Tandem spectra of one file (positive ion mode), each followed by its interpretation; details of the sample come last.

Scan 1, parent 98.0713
54.034 24 C3H4N+ (loss of CH4N2)
57.045 34 C2H5N2+ (loss of C2H3N)
81.045 100 C4H5N2+ (loss of NH3)
98.071 100 C4H8N3+ precursor
What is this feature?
The ion is C4H8N3+. Estimated probability 1.00. tR 8.2 min.

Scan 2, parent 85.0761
63.961 6
64.951 6
68.050 19 C4H6N+ (loss of NH3)
73.094 6
85.076 100 C4H9N2+ precursor
Identity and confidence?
Likely formula C4H8N2 ([M+H]+, ion C4H9N2+). Estimated probability 0.90. tR 8.2 min.
Chance of each structure for C4H8N2 [M+H]+: 4-aminobutanenitrile, N#CCCCN (6%) | 3-methylidenecyclopropane-1,2-diamine, C=C1C(N)C1N (4%) | something else (90%)

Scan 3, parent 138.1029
56.050 10 C3H6N+ (loss of C4H6N2)
57.045 8 C2H5N2+ (loss of C5H7N)
58.029 23
59.061 5 C2H7N2+ (loss of C5H5N)
71.061 5 C3H7N2+ (loss of C4H5N)
81.045 8 C4H5N2+ (loss of C3H7N)
82.065 6 C5H8N+ (loss of C2H4N2)
95.060 8 C5H7N2+ (loss of C2H5N)
97.076 11 C5H9N2+ (loss of C2H3N)
98.048 7
98.071 100 C4H8N3+ (loss of C3H4)
98.097 5 C6H12N+ (loss of CN2)
99.056 12
99.092 6 C5H11N2+ (loss of C2HN)
116.972 5
122.072 46 C6H8N3+ (loss of CH4)
123.092 8
Annotation?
The ion is C7H12N3+. Estimated probability 0.99. tR 8.2 min.

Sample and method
Sample origin: Homo sapiens
MS platform: Q Exactive
Preparation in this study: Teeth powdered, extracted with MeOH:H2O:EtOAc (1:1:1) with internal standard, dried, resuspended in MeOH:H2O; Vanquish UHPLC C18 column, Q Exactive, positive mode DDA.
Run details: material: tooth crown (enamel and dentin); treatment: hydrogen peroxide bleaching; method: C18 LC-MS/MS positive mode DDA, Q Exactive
Dataset: phase 3 300 human teeth samples
Tags: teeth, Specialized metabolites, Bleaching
